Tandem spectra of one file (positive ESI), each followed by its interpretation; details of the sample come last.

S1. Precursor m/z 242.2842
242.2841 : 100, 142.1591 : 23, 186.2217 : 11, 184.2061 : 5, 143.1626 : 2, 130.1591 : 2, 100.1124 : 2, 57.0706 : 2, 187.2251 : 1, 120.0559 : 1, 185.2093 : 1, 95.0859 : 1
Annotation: C16H36N, seen as [M]+; assigned to Tetrabutylammonium, CCCC[N+](CCCC)(CCCC)CCCC. Likely class: Organonitrogen compounds. RT 5.7 min.
Chance of each structure for C16H36N [M]+: Tetrabutylammonium, CCCC[N+](CCCC)(CCCC)CCCC: 96%; something else: 4%
Peak assignments: 242.2841 precursor; 186.2217 C12H28N+ loss of C4H8; 184.2061 C12H26N+ loss of C4H10; 142.1591 C9H20N+; 130.1591 C8H20N+; 100.1124 C6H14N+; 57.0706 C4H9+ (*CCCC)

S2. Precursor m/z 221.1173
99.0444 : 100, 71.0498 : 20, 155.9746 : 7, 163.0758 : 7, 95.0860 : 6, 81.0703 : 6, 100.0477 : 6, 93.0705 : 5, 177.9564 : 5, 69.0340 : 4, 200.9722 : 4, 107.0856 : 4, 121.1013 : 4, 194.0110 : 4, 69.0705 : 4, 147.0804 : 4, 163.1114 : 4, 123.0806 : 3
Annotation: Composition C13H17O3+; not identified further. May be an in-source fragment. RT 5.7 min.
Peak assignments: 163.0758 C10H11O2+ loss of C3H6O; 147.0804 C10H11O+ loss of C3H6O2; 121.1013 C9H13+; 107.0856 C8H11+; 99.0444 C5H7O2+; 95.0860 C7H11+; 93.0705 C7H9+; 81.0703 C6H9+; 71.0498 C4H7O+; 69.0705 C5H9+; 69.0340 C4H5O+

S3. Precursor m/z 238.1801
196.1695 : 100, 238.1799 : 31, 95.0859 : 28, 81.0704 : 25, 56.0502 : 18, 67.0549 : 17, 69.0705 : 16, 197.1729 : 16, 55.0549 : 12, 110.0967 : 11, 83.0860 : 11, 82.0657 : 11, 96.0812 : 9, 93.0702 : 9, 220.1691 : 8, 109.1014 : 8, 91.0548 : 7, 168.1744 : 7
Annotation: Composition C14H24NO2+; not identified further. RT 5.8 min.
Peak assignments: 238.1799 precursor; 196.1695 C12H22NO+ loss of C2H2O; 168.1744 C11H22N+ loss of C3H2O2; 110.0967 C7H12N+; 109.1014 C8H13+; 96.0812 C6H10N+; 95.0859 C7H11+; 93.0702 C7H9+; 91.0548 C7H7+; 83.0860 C6H11+; 82.0657 C5H8N+; 81.0704 C6H9+; 69.0705 C5H9+; 67.0549 C5H7+; 56.0502 C3H6N+; 55.0549 C4H7+

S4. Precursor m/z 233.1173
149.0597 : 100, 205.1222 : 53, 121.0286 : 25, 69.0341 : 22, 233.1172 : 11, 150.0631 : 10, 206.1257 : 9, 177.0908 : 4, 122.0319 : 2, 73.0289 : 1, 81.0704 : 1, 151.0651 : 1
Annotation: Composition C14H17O3+; not identified further. Likely class: Organooxygen compounds. RT 5.9 min.
Peak assignments: 233.1172 precursor; 205.1222 C13H17O2+ loss of CO; 177.0908 C11H13O2+ loss of C3H4O; 149.0597 C9H9O2+ loss of C5H8O; 121.0286 C7H5O2+; 69.0341 C4H5O+

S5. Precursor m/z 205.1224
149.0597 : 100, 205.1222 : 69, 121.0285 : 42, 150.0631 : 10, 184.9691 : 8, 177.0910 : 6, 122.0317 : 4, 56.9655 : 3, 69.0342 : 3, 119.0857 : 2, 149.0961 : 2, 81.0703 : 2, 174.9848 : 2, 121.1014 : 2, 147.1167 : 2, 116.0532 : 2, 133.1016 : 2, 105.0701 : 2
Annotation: Composition C13H17O2+; not identified further. May be an in-source fragment. RT 5.9 min.
Peak assignments: 205.1222 precursor; 177.0910 C11H13O2+ loss of C2H4; 149.0597 C9H9O2+ loss of C4H8; 121.0285 C7H5O2+ loss of C6H12

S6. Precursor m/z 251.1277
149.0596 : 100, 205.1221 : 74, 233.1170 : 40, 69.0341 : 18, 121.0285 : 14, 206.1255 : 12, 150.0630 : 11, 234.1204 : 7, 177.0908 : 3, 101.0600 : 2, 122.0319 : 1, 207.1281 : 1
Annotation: Likely formula C14H18O4 ([M+H]+, ion C14H19O4+). Likely class: Organooxygen compounds. RT 5.9 min.
Chance of each structure for C14H18O4 [M+H]+: 5-(4-ethoxyphenyl)-3-methyl-5-oxopentanoic acid, CCOc1ccc(C(=O)CC(C)CC(=O)O)cc1: 22%; 6-(4-ethoxyphenyl)-6-oxohexanoic acid, CCOc1ccc(C(=O)CCCCC(=O)O)cc1: 17%; something else: 61%
Peak assignments: 233.1170 C14H17O3+ loss of H2O; 205.1221 C13H17O2+ loss of CH2O2; 149.0596 C9H9O2+; 121.0285 C7H5O2+; 69.0341 C4H5O+

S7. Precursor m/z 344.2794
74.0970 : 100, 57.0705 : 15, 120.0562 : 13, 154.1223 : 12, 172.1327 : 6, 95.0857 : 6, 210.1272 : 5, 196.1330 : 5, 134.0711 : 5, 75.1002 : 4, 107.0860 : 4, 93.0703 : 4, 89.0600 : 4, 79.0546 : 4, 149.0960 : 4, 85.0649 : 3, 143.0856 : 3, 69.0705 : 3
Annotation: Composition C19H38NO4+; not identified further. RT 6.0 min.
Peak assignments: 154.1223 C9H16NO+; 95.0857 C7H11+; 74.0970 C4H12N+; 57.0705 C4H9+

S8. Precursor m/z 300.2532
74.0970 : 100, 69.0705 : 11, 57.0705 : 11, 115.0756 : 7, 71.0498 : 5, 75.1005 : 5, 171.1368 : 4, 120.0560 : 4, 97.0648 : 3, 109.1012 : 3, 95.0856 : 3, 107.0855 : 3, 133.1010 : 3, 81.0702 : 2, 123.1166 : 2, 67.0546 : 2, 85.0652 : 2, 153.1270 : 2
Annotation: Composition C17H34NO3+; not identified further. RT 6.1 min.
Peak assignments: 115.0756 C6H11O2+; 74.0970 C4H12N+; 71.0498 C4H7O+; 69.0705 C5H9+; 57.0705 C4H9+

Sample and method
Source given for the study: environmental samples
Mass spectrometer: Q Exactive HF
Preparation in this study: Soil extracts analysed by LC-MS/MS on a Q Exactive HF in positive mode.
Method: positive mode LC-MS/MS, Q Exactive HF
Setting: forest
Material: forest soil
Data set: Tuebingen Forest Soil Meta-Metabolome
